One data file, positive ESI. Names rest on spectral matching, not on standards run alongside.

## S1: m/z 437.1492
76.022   10 = C2H6NS+; 116.016   8 = C4H6NOS+; 130.065   100 = C9H8N+ indolylmethyl (quinolinium); 131.068   9; 142.032   7 = C6H8NOS+; 144.011   9 = C5H6NO2S+
162.022   49 = C5H8NO3S+; 170.027   4 = C7H8NO2S+; 179.049   68; 180.051   5; 233.059   28; 245.059   7
291.065   6; 308.091   32
Annotation: [M+H]+ of C19H24N4O6S; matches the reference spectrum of O=C(O)CNC(=O)C(CS)NC(=O)CCC(NCc1c[nH]c2ccccc12)C(=O)O. Elutes at 218 s.

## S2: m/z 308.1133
118.065   8 = C8H8N+; 130.065   100 = C9H8N+; 131.069   8; 132.082   6; 144.080   4; 146.060   3
156.078   5; 158.059   11 = C10H8NO+; 159.065   4; 160.076   8 = C10H10NO+; 168.078   4; 172.076   11 = C11H10NO+
198.089   5; 244.097   17 = C14H14NO3+ loss of CH2O2 + H2O
Annotation: Likely formula C15H17NO6 ([M+H]+, ion C15H18NO6+). Elutes at 177 s.

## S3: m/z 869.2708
127.039   4 = C6H7O3+; 175.039   4 = C10H7O3+; 177.055   29 = C10H9O3+; 178.057   3; 207.065   100 = C11H11O4+; 208.069   11
225.077   3; 291.087   3; 321.096   5 = C16H17O7+; 339.107   10 = C16H19O8+; 351.108   18 = C17H19O8+; 352.110   4
369.119   31 = C17H21O9+; 370.123   6
Annotation: Ion formula C39H49O22+; adduct and structure open. Elutes at 237 s.

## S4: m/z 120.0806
77.039   21 = C6H5+ loss of C2H5N; 80.049   2; 91.054   40 = C7H7+ loss of CH3N; 92.059   4; 95.049   33; 96.051   2
102.045   9; 103.054   100 = C8H7+ loss of NH3; 104.056   12; 105.044   73; 106.048   9; 117.057   2
118.064   9; 120.081   18 = C8H10N+ precursor
Annotation: Ion formula C8H10N+; adduct and structure open. Elutes at 33 s.

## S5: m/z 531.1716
85.029   1; 119.050   2; 127.039   4; 145.050   1; 147.044   5 = C9H7O2+; 175.039   24 = C10H7O3+
176.042   3; 207.065   100 = C11H11O4+; 208.069   13; 209.071   1; 225.076   3; 351.110   3
369.116   2
Annotation: Ion formula C23H31O14+; adduct and structure open. Likely class: Cinnamic acids and derivatives. Elutes at 253 s.

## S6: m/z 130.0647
77.039   10 = C6H5+ loss of C3H3N; 95.050   12; 102.045   5; 103.054   35 = C8H7+ loss of HCN; 104.060   1; 105.044   31
106.051   2; 128.050   9; 130.065   100 = C9H8N+ precursor
Annotation: [M+H]+ of Quinoline (C9H7N); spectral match. c12ccccc1nccc2 The isomer Isoquinoline (c1ccc2cnccc2c1) fits about as well. Co-elutes with S2, which gives this ion as a fragment: possibly formed in the source. Elutes at 179 s.

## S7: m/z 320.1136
130.065   100 = C9H8N+; 131.070   6; 154.066   13 = C11H8N+; 167.074   4; 170.058   5; 182.059   34 = C12H8NO+
183.065   7; 210.059   4; 214.085   4 = C13H12NO2+; 224.072   4 = C14H10NO2+ loss of C2H8O4; 242.084   5
Annotation: Likely formula C16H17NO6 ([M+H]+, ion C16H18NO6+). Elutes at 206 s.

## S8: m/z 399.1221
85.030   2; 130.065   3; 132.081   3; 145.050   2; 147.067   14 = C9H9NO+•; 148.072   2
158.072   3; 160.076   100 = C10H10NO+; 161.079   12; 186.079   5; 203.041   7; 204.047   11 = C11H10NOS+
220.065   4 = C8H14NO4S+; 237.070   15 = C11H13N2O2S+
Annotation: Likely formula C17H22N2O7S ([M+H]+, ion C17H23N2O7S+). Elutes at 161 s.
Structure candidates for C17H22N2O7S [M+H]+, most likely first: COc1cccc2[nH]cc(CC(=NO)SC3OC(CO)C(O)C(O)C3O)c12: 0.49 | not listed: 0.51

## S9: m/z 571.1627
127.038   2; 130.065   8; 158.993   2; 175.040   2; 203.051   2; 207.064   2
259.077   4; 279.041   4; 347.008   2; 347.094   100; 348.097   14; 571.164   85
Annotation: Likely formula C23H32O15 ([M+Na]+, ion C23H32NaO15+). Elutes at 179 s.
Structure candidates for C23H32O15 [M+Na]+, most likely first: COc1cc(C=CC(=O)OC2OC(COC3OC(CO)C(O)C(O)C3O)C(O)C(O)C2O)cc(OC)c1O (in silico): 0.13 | COc1cc(OC2OC(COC3OC(CO)C(O)C(O)C3O)C(O)C(O)C2O)c2c(c1C)OC(OC)C2=O: 0.06 | COc1cc(C=CC(=O)O)cc(OC)c1OC1OC(COC2OC(CO)C(O)C(O)C2O)C(O)C(O)C1O (in silico): 0.04 | not listed: 0.77

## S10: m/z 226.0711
106.065   8 = C7H8N+; 121.029   7 = C7H5O2+; 134.060   25 = C8H8NO+ loss of C2H4O4; 135.043   6 = C8H7O2+ loss of C2H5NO3; 144.045   7 = C9H6NO+ loss of CH6O4; 145.029   6 = C9H5O2+ loss of CH7NO3
149.023   24 = C8H5O3+ loss of C2H7NO2; 162.055   100 = C9H8NO2+ loss of CH2O2 + H2O; 163.040   7 = C9H7O3+ loss of CH5NO2; 163.057   8; 167.034   43 = C8H7O4+ loss of C2H5NO; 180.066   29 = C9H10NO3+ loss of CH2O2
191.035   7 = C10H7O4+ loss of H2O + NH3; 209.044   15 = C10H9O5+ loss of NH3
Annotation: Likely formula C10H11NO5 ([M+H]+, ion C10H12NO5+). Likely class: Carboxylic acids and derivatives. Elutes at 29 s.
Structure candidates for C10H11NO5 [M+H]+, most likely first: 3-carboxytyrosine, NC(Cc1ccc(O)c(C(=O)O)c1)C(=O)O: 0.50 | not listed: 0.50

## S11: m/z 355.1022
107.052   2; 117.033   7 = C8H5O+; 135.044   15 = C8H7O2+; 136.046   2; 145.028   13 = C9H5O2+; 146.035   3
163.039   100 = C9H7O3+; 164.045   5
Annotation: Chlorogenic Acid, C16H18O9, [M+H]+, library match (level 2). SMILES O=C(C=Cc1ccc(O)c(O)c1)OC1CC(O)(C(=O)O)CC(O)C1O The spectrum does not separate it from Cryptochlorogenic acid (O=C(C=Cc1ccc(O)c(O)c1)OC1C(O)CC(O)(C(=O)O)CC1O). Belongs to Organic oxygen compounds / Organooxygen compounds. Elutes at 60 s.

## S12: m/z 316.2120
81.067   7; 84.082   4; 102.091   100 = C5H12NO+; 103.095   7; 115.039   13 = C5H7O3+; 123.116   42 = C9H15+
124.120   3; 128.105   12; 149.060   16 = C9H9O2+; 184.171   3; 316.211   18 = C16H30NO5+ precursor
Annotation: Likely formula C16H29NO5 ([M+H]+, ion C16H30NO5+). Elutes at 164 s.
Structure candidates for C16H29NO5 [M+H]+, most likely first: COC(=O)CCC(=O)OCCN1C(C)(C)CC(O)CC1(C)C: 0.11 | CC1(C)CC(OC(=O)CCCC(=O)O)CC(C)(C)N1CCO (in silico): 0.03 | COC(=O)CCC(=O)OC1CC(C)(C)N(CCO)C(C)(C)C1 (in silico): 0.03 | not listed: 0.83

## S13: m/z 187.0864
104.050   9 = C7H6N+ loss of C4H5NO; 130.070   5; 132.044   100 = C8H6NO+ loss of C3H5N; 133.049   8; 145.053   10 = C9H7NO+•; 147.067   64 = C9H9NO+•
148.072   4; 160.076   9 = C10H10NO+ loss of HCN; 171.058   4
Annotation: Likely formula C11H10N2O ([M+H]+, ion C11H11N2O+). Likely class: Indoles and derivatives. Elutes at 300 s.
Structure candidates for C11H10N2O [M+H]+, most likely first: 2-(5-methoxy-1H-indol-3-yl)acetonitrile, COc1ccc2[nH]cc(CC#N)c2c1: 0.44 | COc1ccc2c(CC#N)c[nH]c2c1: 0.13 | Caulilexin C, COn1cc(CC#N)c2ccccc21: 0.04 | COc1cccc2[nH]cc(CC#N)c12: 0.04 | not listed: 0.35

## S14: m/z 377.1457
130.063   6; 172.087   19 = C10H10N3+; 190.094   2; 197.099   2; 198.069   5; 200.082   5 = C11H10N3O+
216.076   13; 243.087   100; 244.090   16; 359.136   7 = C17H19N4O5+ loss of H2O; 377.144   38 = C17H21N4O6+ precursor
Annotation: Putatively Riboflavin (C17H20N4O6, [M+H]+): OC(CO)C(O)C(O)Cn1c2nc(=O)nc(O)c-2nc2cc(C)c(C)cc21. Elutes at 199 s.

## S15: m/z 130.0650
77.040   8 = C6H5+ loss of C3H3N; 95.050   18; 102.046   6 = C8H6+•; 103.055   39 = C8H7+ loss of HCN; 104.056   5; 105.026   4
105.045   23; 128.049   10; 130.065   100 = C9H8N+ precursor
Annotation: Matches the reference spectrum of Quinoline. Formula C9H7N, ion [M+H]+, structure c1ccc2ncccc2c1. Alternative with the same formula: Isoquinoline (c1ccc2cnccc2c1). (Organoheterocyclic compounds > Quinolines and derivatives). Elutes at 274 s.

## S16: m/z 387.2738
161.099   3; 178.120   17 = C9H17NNaO+; 179.126   2; 196.131   3; 203.115   1; 205.132   100 = C10H18N2NaO+
206.134   10; 223.144   2
Annotation: Ion formula C20H36N4NaO2+; adduct and structure open. Elutes at 249 s.

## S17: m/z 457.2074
107.084   4; 121.104   8; 127.039   4; 130.066   5; 133.101   100 = C10H13+; 134.103   12
135.080   6 = C9H11O+; 137.095   81 = C9H13O+; 138.099   7; 149.132   20 = C11H17+; 173.132   8 = C13H17+; 191.144   45 = C13H19O+
192.148   4; 209.153   4
Annotation: Ion formula C22H33O10+; adduct and structure open. Likely class: Fatty Acyls. Elutes at 255 s.

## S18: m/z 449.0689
85.028   4 = C4H5O2+; 117.056   3; 130.065   100 = C9H8N+ indolylmethyl (quinolinium); 131.070   12; 149.028   6; 156.068   9
162.038   8 = C9H8NS+; 173.029   9 = C3H9O8+; 174.038   29 = C10H8NS+; 175.040   5; 189.049   6; 190.056   9
207.059   65 = C10H11N2OS+; 208.066   11
Annotation: C16H20N2O9S2, seen as [M+H]+. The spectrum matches Indolylmethyl glucosinolate, O=S(=O)(O)ON=C(Cc1c[nH]c2ccccc12)SC1OC(CO)C(O)C(O)C1O (MSI level 2). (Organic oxygen compounds > Organooxygen compounds). Elutes at 65 s.

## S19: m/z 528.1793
130.067   18; 160.078   7; 172.075   30 = C11H10NO+; 173.080   7; 199.085   4 = C12H11N2O+; 207.067   6
219.055   4; 231.062   5 = C8H11N2O6+; 249.070   100; 250.073   15; 251.063   3; 289.134   12 = C19H17N2O+
290.141   4; 315.133   6 = C17H19N2O4+
Annotation: Likely formula C26H29N3O7S ([M+H]+, ion C26H30N3O7S+). Elutes at 278 s.

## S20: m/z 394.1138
130.065   100 = C9H8N+; 131.068   9; 156.080   4; 158.060   10 = C10H8NO+; 160.076   4 = C10H10NO+; 170.098   4
172.075   5 = C11H10NO+; 184.074   4; 189.039   4; 198.091   7 = C13H12NO+; 226.087   13 = C14H12NO2+; 244.096   4
330.096   8 = C17H16NO6+ loss of CH2O2 + H2O; 348.108   5 = C17H18NO7+ loss of CH2O2
Annotation: Likely formula C18H19NO9 ([M+H]+, ion C18H20NO9+). Elutes at 221 s.

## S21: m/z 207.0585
115.054   19 = C9H7+ loss of CH4N2OS; 117.058   26 = C8H7N+•; 118.065   100 = C8H8N+ loss of C2H3NOS; 119.069   10; 130.065   90 = C9H8N+ loss of CH3NOS; 132.080   31 = C9H10N+ loss of CHNOS
142.065   24 = C10H8N+ loss of H3NOS; 143.072   52 = C10H9N+•; 144.080   41 = C10H10N+ loss of HNOS; 146.060   85 = C9H8NO+ loss of CH3NS; 147.064   11; 159.092   16 = C10H11N2+ loss of OS
170.061   16; 173.029   15 = C10H7NS+•
Annotation: Ion formula C10H11N2OS+; adduct and structure open. Possibly an in-source product of S18. Elutes at 63 s.

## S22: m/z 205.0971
115.054   16 = C9H7+ loss of C2H6N2O2; 117.058   12 = C8H7N+•; 118.065   86 = C8H8N+ loss of C3H5NO2; 119.068   6; 130.065   17 = C9H8N+ indolylmethyl (quinolinium); 132.080   28 = C9H10N+ loss of C2H3NO2
142.065   24 = C10H8N+ loss of CH5NO2; 143.073   46 = C10H9N+•; 144.080   46 = C10H10N+ loss of CH3NO2; 146.060   100 = C9H8NO+ loss of C2H5NO; 147.063   7; 159.092   15 = C10H11N2+ tryptophan immonium
170.060   19 = C11H8NO+ loss of H2O + NH3; 188.071   18 = C11H10NO2+ loss of NH3
Annotation: [M+H]+ of Tryptophan (C11H12N2O2); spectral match. NC(Cc1c[nH]c2ccccc12)C(=O)O. Elutes at 59 s.

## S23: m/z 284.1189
130.064   2; 243.092   35 = C17H11N2+ loss of C2H3N; 244.100   100 = C17H12N2+•; 245.103   17; 246.106   1; 256.100   42 = C18H12N2+•
257.107   82 = C18H13N2+ loss of HCN; 258.111   16; 259.116   2; 267.093   1; 268.095   1; 284.118   20 = C19H14N3+ precursor
Annotation: Ion formula C19H14N3+; adduct and structure open. Elutes at 369 s.

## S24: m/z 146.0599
89.038   5 = C7H5+ loss of C2H3NO; 90.046   10 = C7H6+•; 91.054   100 = C7H7+ loss of C2HNO; 92.058   4; 117.034   4 = C8H5O+ loss of CH3N; 117.057   81 = C8H7N+•
118.065   70 = C8H8N+ loss of CO; 119.069   7; 128.046   4; 144.044   5; 146.061   4 = C9H8NO+ precursor
Annotation: Ion formula C9H8NO+; adduct and structure open. Elutes at 221 s.

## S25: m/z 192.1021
106.065   7 = C7H8N+ loss of C4H6O2; 107.048   11; 107.073   9 = C7H9N+•; 108.081   16 = C7H10N+ loss of C4H4O2; 118.039   6; 119.048   5 = C8H7O+ loss of C3H7NO
130.065   17 = C9H8N+ loss of C2H6O2; 133.065   7 = C9H9O+ loss of C2H5NO; 134.061   31; 135.047   11; 149.082   27 = C9H11NO+•; 150.092   52 = C9H12NO+ loss of C2H2O
181.075   5; 192.102   100 = C11H14NO2+ precursor
Annotation: Ion formula C11H14NO2+; adduct and structure open. Likely class: Pyridines and derivatives. Elutes at 167 s.

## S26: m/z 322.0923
116.070   10 = C5H10NO2+; 120.080   5 = C8H10N+; 123.043   3; 146.060   23 = C9H8NO+; 151.039   5 = C8H7O3+; 158.082   3
166.087   5 = C9H12NO2+; 173.072   3; 174.056   6; 179.033   7 = C9H7O4+; 207.029   100 = C10H7O5+; 208.032   8
214.099   3; 243.077   6
Annotation: Likely formula C15H15NO7 ([M+H]+, ion C15H16NO7+). Likely class: Carboxylic acids and derivatives. Elutes at 40 s.

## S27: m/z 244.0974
118.066   6 = C8H8N+; 130.065   100 = C9H8N+; 131.046   3; 131.066   9; 132.075   3; 142.064   5 = C10H8N+
143.072   3; 156.081   7 = C11H10N+ loss of C3H4O3; 158.061   24 = C10H8NO+ loss of C4H6O2; 159.065   3; 160.076   10 = C10H10NO+ loss of C4H4O2; 170.097   6 = C12H12N+ loss of C2H2O3
202.086   3
Annotation: Ion formula C14H14NO3+; adduct and structure open. Elutes at 232 s.

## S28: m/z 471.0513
130.065   100 = C9H8N+; 131.069   13; 161.030   5; 185.042   44; 207.058   12; 208.064   7
209.051   6; 213.065   6; 229.039   34; 230.043   6; 316.986   9; 391.093   93 = C16H20N2NaO6S+ loss of SO3
392.098   28; 393.099   8
Annotation: [M+Na]+ of C16H20N2O9S2. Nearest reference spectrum Indolylmethyl glucosinolate, O=S(=O)(O)ON=C(Cc1c[nH]c2ccccc12)SC1OC(CO)C(O)C(O)C1O; the fit is partial, so an isomer is as likely. Elutes at 68 s.

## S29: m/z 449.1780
91.054   2; 130.063   3; 135.080   9 = C9H11O+; 163.074   4; 164.081   2; 185.045   2
207.065   2; 287.049   2; 287.125   100 = C15H20NaO4+; 288.129   19; 289.129   3; 404.095   2
449.177   28 = C21H30NaO9+ precursor
Annotation: Likely formula C21H30O9 ([M+Na]+, ion C21H30NaO9+). Elutes at 231 s.

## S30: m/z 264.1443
86.096   12 = C5H12N+; 87.032   7; 114.056   4 = C5H8NO2+; 122.071   4; 126.054   5 = C6H8NO2+; 128.106   6 = C7H14NO+
131.057   19; 132.103   11 = C6H14NO2+; 144.068   4; 182.117   26 = C10H16NO2+ loss of CH6O4; 200.129   100 = C10H18NO3+ loss of CH2O2 + H2O; 201.131   5
228.125   18; 246.135   10 = C11H20NO5+ loss of H2O
Annotation: Likely formula C11H21NO6 ([M+H]+, ion C11H22NO6+). Likely class: Carboxylic acids and derivatives. Elutes at 26 s.
Structure candidates for C11H21NO6 [M+H]+, most likely first: CC(C)CC(NCC(=O)C(O)C(O)CO)C(=O)O: 0.19 | CC(C)CC(NCC1(O)OCC(O)C1O)C(=O)O (in silico): 0.16 | not listed: 0.65

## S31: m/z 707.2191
127.038   7 = C6H7O3+; 130.065   3; 145.029   4; 175.039   8 = C10H7O3+; 177.055   35 = C10H9O3+; 207.065   100 = C11H11O4+
208.069   11; 225.075   2; 291.089   2; 321.095   2; 339.109   4; 351.109   9 = C17H19O8+
369.121   9; 370.126   3
Annotation: Ion formula C33H39O17+; adduct and structure open. Likely class: Cinnamic acids and derivatives. Elutes at 273 s.
Structure candidates for C33H40O18 [M+H-H2O]+, most likely first: 2-Feruloyl-1-sinapoylgentiobiose, COc1cc(C=CC(=O)OC2C(OC(=O)C=Cc3cc(OC)c(O)c(OC)c3)OC(COC3OC(CO)C(O)C(O)C3O)C(O)C2O)ccc1O: 0.06 | Arillanin A, COc1cc(C=CC(=O)OC2C(O)C(CO)OC2(CO)OC2OC(COC(=O)C=Cc3cc(OC)c(O)c(OC)c3)C(O)C(O)C2O)ccc1O: 0.04 | COc1cc(C=CC(=O)OC2C(O)C(CO)OC(OC3(CO)OC(COC(=O)C=Cc4cc(OC)c(O)c(OC)c4)C(O)C3O)C2O)ccc1O: 0.03 | not listed: 0.87

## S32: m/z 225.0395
93.034   4 = C6H5O+; 95.049   7 = C6H7O+; 105.033   7 = C7H5O+; 121.028   6 = C7H5O2+; 123.044   12 = C7H7O2+; 133.028   6 = C8H5O2+ loss of C2H4O4
137.027   3; 151.038   40 = C8H7O3+ loss of C2H2O3; 152.043   3; 178.029   2; 179.034   71 = C9H7O4+ loss of CH2O2; 180.036   6
207.029   100 = C10H7O5+ loss of H2O; 208.033   10
Annotation: Likely formula C10H8O6 ([M+H]+, ion C10H9O6+). Elutes at 52 s.

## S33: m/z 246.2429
70.066   6; 88.077   4; 106.087   10; 130.065   6; 202.216   9 = C12H28NO+ loss of C2H4O; 228.231   20 = C14H30NO+ loss of H2O
229.237   4; 246.243   100 = C14H32NO2+ precursor
Annotation: Ion formula C14H32NO2+; adduct and structure open. Elutes at 304 s.

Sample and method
Source given for the study: food metagenome
MS platform: maXis
Preparation in this study: Samples extracted in ethanol following FoodOmics protocols; C18 reversed-phase UHPLC with Bruker maXis Impact QTOF, positive polarity, LC-MS and LC-MS/MS.
Method: C18 RP-UHPLC, maXis Impact QTOF, positive mode
Material: brussel sprout
Extract: ethanol
Treatment: raw
Title: Qiime2 Metabolomics Plugin - Tutorial - Categorical Data
MassIVE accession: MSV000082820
